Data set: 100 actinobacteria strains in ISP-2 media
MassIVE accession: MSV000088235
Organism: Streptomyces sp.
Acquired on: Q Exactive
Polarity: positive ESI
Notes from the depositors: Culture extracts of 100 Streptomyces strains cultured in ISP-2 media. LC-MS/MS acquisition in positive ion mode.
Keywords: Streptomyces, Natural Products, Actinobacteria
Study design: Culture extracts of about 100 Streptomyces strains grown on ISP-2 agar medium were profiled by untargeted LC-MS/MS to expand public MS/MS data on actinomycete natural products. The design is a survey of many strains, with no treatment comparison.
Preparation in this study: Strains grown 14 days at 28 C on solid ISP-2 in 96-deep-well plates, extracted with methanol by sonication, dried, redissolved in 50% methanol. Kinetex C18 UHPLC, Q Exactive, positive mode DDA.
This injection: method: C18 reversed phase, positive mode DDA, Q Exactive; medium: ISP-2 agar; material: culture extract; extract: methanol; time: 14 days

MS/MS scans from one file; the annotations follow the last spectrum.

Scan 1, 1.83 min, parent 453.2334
453.2299 : 14 [C21H33N4O7+ precursor], 350.1344 : 4 [C16H20N3O6+], 340.1497 : 8 [C15H22N3O6+], 322.1396 : 2, 272.1606 : 3, 272.1391 : 2, 255.1537 : 4, 254.1497 : 49 [C12H20N3O3+], 254.1221 : 6, 253.1180 : 82 [C12H17N2O4+], 226.1548 : 3, 217.1179 : 2, 209.1283 : 12 [C11H17N2O2+], 207.1125 : 10 [C11H15N2O2+], 202.1264 : 2, 201.1231 : 25 [C9H17N2O3+], 184.1156 : 4, 183.1127 : 71 [C9H15N2O2+], 183.0845 : 6, 182.0811 : 100 [C9H12NO3+], 173.1284 : 27 [C8H17N2O2+], 165.0545 : 7 [C9H9O3+], 159.0763 : 20 [C6H11N2O3+], 155.1179 : 6 [C8H15N2O+], 136.0755 : 14 [C8H10NO+], 131.0814 : 10 [C5H11N2O2+], 128.1067 : 2, 125.1072 : 4
Scan 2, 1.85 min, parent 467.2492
449.2390 : 11 [C22H33N4O6+ (H2O lost)], 406.1968 : 10 [C20H28N3O6+ (C2H7NO lost)], 403.2336 : 4, 337.1583 : 4, 336.1551 : 41 [C16H22N3O5+], 293.1129 : 14 [C14H17N2O5+], 287.1798 : 2, 286.1758 : 26 [C13H24N3O4+], 284.1320 : 7, 283.1286 : 100 [C13H19N2O5+], 268.1654 : 5 [C13H22N3O3+], 266.1216 : 4, 265.1181 : 53 [C13H17N2O4+], 247.1076 : 2, 243.1339 : 2, 241.1545 : 7 [C12H21N2O3+], 240.1704 : 4, 237.1232 : 13 [C12H17N2O3+], 219.1126 : 5 [C12H15N2O2+], 186.1316 : 2, 185.1283 : 51 [C9H17N2O2+], 183.0844 : 3, 182.0810 : 62 [C9H12NO3+], 173.0919 : 21 [C7H13N2O3+], 165.0545 : 4 [C9H9O3+], 157.1335 : 21 [C8H17N2O+], 145.0970 : 3, 136.0756 : 5 [C8H10NO+]
Scan 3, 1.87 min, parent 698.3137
681.3083 : 4, 680.3034 : 14 [C33H42N7O9+ (H2O lost)], 631.2563 : 13 [C28H37N7O10+•], 570.2573 : 4, 534.2327 : 3, 408.1956 : 13, 407.1924 : 100, 390.1645 : 6, 389.1820 : 13, 372.1551 : 13, 371.1713 : 2, 311.1432 : 3, 310.1396 : 40, 293.1126 : 3, 292.1292 : 6, 275.1023 : 2, 274.1184 : 21 [C14H16N3O3+], 264.1340 : 21 [C13H18N3O3+], 262.1269 : 7, 261.1233 : 81 [C14H17N2O3+], 247.1077 : 12 [C13H15N2O3+], 246.1236 : 22 [C13H16N3O2+], 234.1319 : 6, 233.1284 : 73 [C13H17N2O2+], 148.0798 : 3, 147.0763 : 63 [C5H11N2O3+], 136.0756 : 10 [C8H10NO+], 130.0498 : 14 [C5H8NO3+]

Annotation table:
1 (453.2334): Likely formula C21H32N4O7 ([M+H]+, ion C21H33N4O7+). Class: Polypeptides.
Candidates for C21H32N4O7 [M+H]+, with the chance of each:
  CC(C)CC(N)C(=O)NC(CO)C(=O)NC(C)C(=O)NC(Cc1ccc(O)cc1)C(=O)O (in silico), p=0.08
  CCC(C)C(N)C(=O)NC(CO)C(=O)NC(C)C(=O)NC(Cc1ccc(O)cc1)C(=O)O (in silico), p=0.07
  other, p=0.85
2 (467.2492): Likely formula C22H34N4O7 ([M+H]+, ion C22H35N4O7+). Class: Polypeptides.
Candidates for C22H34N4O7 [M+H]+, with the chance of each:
  CCC(C)C(N)C(=O)NC(C)C(=O)NC(C(=O)NC(Cc1ccc(O)cc1)C(=O)O)C(C)O (in silico), p=0.08
  CC(C)CC(N)C(=O)NC(C)C(=O)NC(C(=O)NC(Cc1ccc(O)cc1)C(=O)O)C(C)O (in silico), p=0.06
  other, p=0.86
3 (698.3137): Likely formula C33H43N7O10 ([M+H]+, ion C33H44N7O10+). Class: Polypeptides.
Candidates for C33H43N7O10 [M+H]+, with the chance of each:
  NC(=O)CCC(N)C(=O)NC(Cc1ccc(O)cc1)C(=O)N1CCCC1C(=O)NC(Cc1ccc(O)cc1)C(=O)NC(CCC(N)=O)C(=O)O (in silico), p=0.10
  other, p=0.90
